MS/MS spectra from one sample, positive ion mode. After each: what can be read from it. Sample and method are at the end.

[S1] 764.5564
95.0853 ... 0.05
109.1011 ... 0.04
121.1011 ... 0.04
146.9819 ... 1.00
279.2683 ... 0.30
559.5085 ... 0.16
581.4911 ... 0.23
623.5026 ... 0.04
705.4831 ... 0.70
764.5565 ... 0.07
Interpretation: Likely formula C42H80NO7P ([M+Na]+, ion C42H80NNaO7P+). Likely class: Glycerophospholipids. Estimated probability 0.98. Retention time: 20.1 min.
Peak formulas, by exact mass: 95.0853 C7H11+; 109.1011 C8H13+; 121.1011 C9H13+; 146.9819 C2H5NaO4P+; 279.2683 C19H35O+; 559.5085 C37H67O3+; 705.4831 C39H71NaO7P+ (loss of C3H9N); 764.5565 C42H80NNaO7P+ (precursor)

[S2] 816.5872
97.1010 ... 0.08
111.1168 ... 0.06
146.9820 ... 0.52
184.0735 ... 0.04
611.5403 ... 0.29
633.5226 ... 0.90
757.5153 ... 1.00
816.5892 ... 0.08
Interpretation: Likely formula C46H84NO7P ([M+Na]+, ion C46H84NNaO7P+). Likely class: Glycerophospholipids. Estimated probability 0.95. Retention time: 20.2 min.
Peak formulas, by exact mass: 97.1010 C7H13+; 111.1168 C8H15+; 146.9820 C2H5NaO4P+; 611.5403 C41H71O3+; 757.5153 C43H75NaO7P+ (loss of C3H9N); 816.5892 C46H84NNaO7P+ (precursor)

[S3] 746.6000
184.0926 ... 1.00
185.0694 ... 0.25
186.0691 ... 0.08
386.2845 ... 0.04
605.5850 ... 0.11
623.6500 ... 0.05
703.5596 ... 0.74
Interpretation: No confident match or formula. Retention time: 20.3 min.

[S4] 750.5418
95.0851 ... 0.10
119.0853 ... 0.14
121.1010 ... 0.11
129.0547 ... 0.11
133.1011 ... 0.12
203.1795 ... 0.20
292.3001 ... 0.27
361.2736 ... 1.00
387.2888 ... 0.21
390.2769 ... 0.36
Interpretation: Composition C43H77NO7P+; not identified further. Likely class: Glycerophospholipids. Estimated probability 1.00. Retention time: 20.5 min.
Peak formulas, by exact mass: 95.0851 C7H11+; 119.0853 C9H11+; 121.1010 C9H13+; 129.0547 C6H9O3+; 133.1011 C10H13+; 203.1795 C15H23+; 292.3001 C20H38N+; 361.2736 C23H37O3+; 387.2888 C25H39O3+; 390.2769 C20H41NO4P+

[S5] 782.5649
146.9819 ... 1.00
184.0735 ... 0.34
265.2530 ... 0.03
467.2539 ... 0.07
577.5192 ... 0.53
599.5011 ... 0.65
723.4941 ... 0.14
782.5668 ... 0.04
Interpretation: Lipid PC 34:1 (C42H82NO8P, [M+Na]+); chains and positions are not fixed. Estimated probability 0.97. Retention time: 20.6 min.
Peak formulas, by exact mass: 146.9819 C2H5NaO4P+; 467.2539 C23H41NaO6P+; 577.5192 C37H69O4+; 723.4941 C39H73NaO8P+ (loss of C3H9N); 782.5668 C42H82NNaO8P+ (precursor)

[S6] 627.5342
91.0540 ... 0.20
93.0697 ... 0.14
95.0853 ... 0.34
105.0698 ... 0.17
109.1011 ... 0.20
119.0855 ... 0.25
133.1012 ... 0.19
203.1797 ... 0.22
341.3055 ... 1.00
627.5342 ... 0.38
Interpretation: Likely formula C41H72O5 ([M+H-H2O]+, ion C41H71O4+). Likely class: Glycerolipids. Estimated probability 0.95. Retention time: 21.1 min.
Peak formulas, by exact mass: 91.0540 C7H7+; 93.0697 C7H9+; 95.0853 C7H11+; 105.0698 C8H9+; 109.1011 C8H13+; 119.0855 C9H11+; 133.1012 C10H13+; 203.1797 C15H23+; 341.3055 C21H41O3+; 627.5342 C41H71O4+ (precursor)

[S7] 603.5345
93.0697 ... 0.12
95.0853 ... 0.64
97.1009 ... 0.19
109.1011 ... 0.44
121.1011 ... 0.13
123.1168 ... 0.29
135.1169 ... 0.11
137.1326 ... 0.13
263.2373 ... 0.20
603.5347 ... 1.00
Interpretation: Likely formula C39H72O5 ([M+H-H2O]+, ion C39H71O4+). Likely class: Glycerolipids. Estimated probability 0.92. Retention time: 21.3 min.
Peak formulas, by exact mass: 93.0697 C7H9+; 95.0853 C7H11+; 97.1009 C7H13+; 109.1011 C8H13+; 121.1011 C9H13+; 123.1168 C9H15+; 135.1169 C10H15+; 137.1326 C10H17+; 263.2373 C18H31O+; 603.5347 C39H71O4+ (precursor)

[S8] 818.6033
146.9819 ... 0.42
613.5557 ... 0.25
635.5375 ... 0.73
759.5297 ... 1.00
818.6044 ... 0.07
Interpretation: Likely formula C46H86NO7P ([M+Na]+, ion C46H86NNaO7P+). Likely class: Glycerophospholipids. Estimated probability 0.99. Retention time: 21.8 min.
Peak formulas, by exact mass: 146.9819 C2H5NaO4P+; 613.5557 C41H73O3+; 759.5297 C43H77NaO7P+ (loss of C3H9N); 818.6044 C46H86NNaO7P+ (precursor)

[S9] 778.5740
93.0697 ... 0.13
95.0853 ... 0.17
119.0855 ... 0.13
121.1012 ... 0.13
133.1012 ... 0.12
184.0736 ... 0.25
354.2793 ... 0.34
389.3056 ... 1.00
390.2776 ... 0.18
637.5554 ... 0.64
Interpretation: Composition C45H81NO7P+; not identified further. Likely class: Glycerophospholipids. Estimated probability 1.00. Retention time: 21.8 min.
Peak formulas, by exact mass: 93.0697 C7H9+; 95.0853 C7H11+; 119.0855 C9H11+; 121.1012 C9H13+; 133.1012 C10H13+; 184.0736 C5H15NO4P+; 354.2793 C24H36NO+; 389.3056 C25H41O3+; 637.5554 C43H73O3+ (loss of C2H8NO4P)

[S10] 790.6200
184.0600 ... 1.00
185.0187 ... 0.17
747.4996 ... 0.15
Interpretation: No confident match or formula. Retention time: 22.0 min.

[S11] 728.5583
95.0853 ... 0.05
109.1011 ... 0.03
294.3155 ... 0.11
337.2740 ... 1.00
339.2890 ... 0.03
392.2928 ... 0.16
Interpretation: Composition C41H79NO7P+; not identified further. Likely class: Glycerophospholipids. Estimated probability 1.00. Retention time: 22.1 min.
Peak formulas, by exact mass: 95.0853 C7H11+; 294.3155 C20H40N+; 337.2740 C21H37O3+; 392.2928 C20H43NO4P+

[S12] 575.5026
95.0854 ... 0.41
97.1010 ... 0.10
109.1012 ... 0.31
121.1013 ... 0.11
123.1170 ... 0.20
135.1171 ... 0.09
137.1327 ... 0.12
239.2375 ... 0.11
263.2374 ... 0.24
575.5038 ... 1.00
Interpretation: Composition C37H67O4+; not identified further. Likely class: Glycerolipids. Estimated probability 0.99. Retention time: 22.4 min.
Peak formulas, by exact mass: 95.0854 C7H11+; 97.1010 C7H13+; 109.1012 C8H13+; 121.1013 C9H13+; 123.1170 C9H15+; 135.1171 C10H15+; 137.1327 C10H17+; 239.2375 C16H31O+; 263.2374 C18H31O+; 575.5038 C37H67O4+ (precursor)

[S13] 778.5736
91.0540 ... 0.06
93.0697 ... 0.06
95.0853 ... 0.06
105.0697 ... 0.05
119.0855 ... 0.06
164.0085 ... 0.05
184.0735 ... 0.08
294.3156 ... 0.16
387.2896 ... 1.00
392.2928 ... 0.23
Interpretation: Composition C45H81NO7P+; not identified further. Likely class: Glycerophospholipids. Estimated probability 1.00. Retention time: 22.5 min.
Peak formulas, by exact mass: 91.0540 C7H7+; 93.0697 C7H9+; 95.0853 C7H11+; 105.0697 C8H9+; 119.0855 C9H11+; 184.0735 C5H15NO4P+; 294.3156 C20H40N+; 387.2896 C25H39O3+; 392.2928 C20H43NO4P+

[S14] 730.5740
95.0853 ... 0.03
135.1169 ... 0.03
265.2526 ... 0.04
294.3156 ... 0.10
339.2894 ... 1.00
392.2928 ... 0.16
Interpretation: Composition C41H81NO7P+; not identified further. Likely class: Glycerophospholipids. Estimated probability 1.00. Retention time: 23.0 min.
Peak formulas, by exact mass: 294.3156 C20H40N+; 339.2894 C21H39O3+; 392.2928 C20H43NO4P+

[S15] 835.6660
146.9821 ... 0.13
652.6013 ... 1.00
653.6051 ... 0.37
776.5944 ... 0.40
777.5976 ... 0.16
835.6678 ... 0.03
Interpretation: Likely formula C47H93N2O6P ([M+Na]+, ion C47H93N2NaO6P+). Likely class: Sphingolipids. Estimated probability 0.94. Retention time: 23.2 min.
Peak formulas, by exact mass: 146.9821 C2H5NaO4P+; 776.5944 C44H84NNaO6P+ (loss of C3H9N); 835.6678 C47H93N2NaO6P+ (precursor)

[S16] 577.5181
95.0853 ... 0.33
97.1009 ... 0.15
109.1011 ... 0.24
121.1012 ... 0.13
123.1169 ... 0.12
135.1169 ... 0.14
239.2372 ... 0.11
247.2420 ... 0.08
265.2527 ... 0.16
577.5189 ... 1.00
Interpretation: Composition C37H69O4+; not identified further. Likely class: Glycerolipids. Estimated probability 1.00. Retention time: 23.3 min.
Peak formulas, by exact mass: 95.0853 C7H11+; 97.1009 C7H13+; 109.1011 C8H13+; 121.1012 C9H13+; 123.1169 C9H15+; 135.1169 C10H15+; 239.2372 C16H31O+; 247.2420 C18H31+; 265.2527 C18H33O+; 577.5189 C37H69O4+ (precursor)

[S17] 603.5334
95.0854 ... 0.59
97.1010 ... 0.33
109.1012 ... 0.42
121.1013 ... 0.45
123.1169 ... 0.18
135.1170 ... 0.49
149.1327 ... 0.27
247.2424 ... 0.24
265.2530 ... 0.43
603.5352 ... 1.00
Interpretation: Composition C39H71O4+; not identified further. Likely class: Glycerolipids. Estimated probability 1.00. Retention time: 23.4 min.
Peak formulas, by exact mass: 95.0854 C7H11+; 97.1010 C7H13+; 109.1012 C8H13+; 121.1013 C9H13+; 123.1169 C9H15+; 135.1170 C10H15+; 149.1327 C11H17+; 247.2424 C18H31+; 265.2530 C18H33O+; 603.5352 C39H71O4+ (precursor)

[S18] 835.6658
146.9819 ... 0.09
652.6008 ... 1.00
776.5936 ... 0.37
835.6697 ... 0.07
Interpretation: Lipid SM 42:2;O2 (C47H93N2O6P, [M+Na]+); chains and positions are not fixed. Estimated probability 0.94. Retention time: 23.6 min.
Peak formulas, by exact mass: 146.9819 C2H5NaO4P+; 776.5936 C44H84NNaO6P+ (loss of C3H9N); 835.6697 C47H93N2NaO6P+ (precursor)

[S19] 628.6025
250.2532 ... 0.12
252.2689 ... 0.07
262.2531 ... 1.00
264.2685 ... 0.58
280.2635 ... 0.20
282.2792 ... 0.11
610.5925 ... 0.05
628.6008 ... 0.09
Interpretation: [M+H-H2O]+ of Cer 42:3;O2, C42H79NO3 (rule-based lipid annotation). Retention time: 23.7 min.
Peak formulas, by exact mass: 250.2532 C17H32N+; 252.2689 C17H34N+; 262.2531 C18H32N+; 264.2685 C18H34N+; 280.2635 C18H34NO+; 282.2792 C18H36NO+; 610.5925 C42H76NO+ (loss of H2O); 628.6008 C42H78NO2+ (precursor)

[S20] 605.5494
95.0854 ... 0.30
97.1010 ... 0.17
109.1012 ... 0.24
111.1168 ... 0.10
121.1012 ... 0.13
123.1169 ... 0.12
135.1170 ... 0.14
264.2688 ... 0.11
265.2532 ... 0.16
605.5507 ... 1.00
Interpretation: Composition C39H73O4+; not identified further. Likely class: Glycerolipids. Estimated probability 1.00. Retention time: 24.3 min.
Peak formulas, by exact mass: 95.0854 C7H11+; 97.1010 C7H13+; 109.1012 C8H13+; 111.1168 C8H15+; 121.1012 C9H13+; 123.1169 C9H15+; 135.1170 C10H15+; 265.2532 C18H33O+; 605.5507 C39H73O4+ (precursor)

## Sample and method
Acquired on: LTQ Velos ETD
Method: LC-MS/MS lipidomics, positive mode
Run type: pooled QC
Dataset: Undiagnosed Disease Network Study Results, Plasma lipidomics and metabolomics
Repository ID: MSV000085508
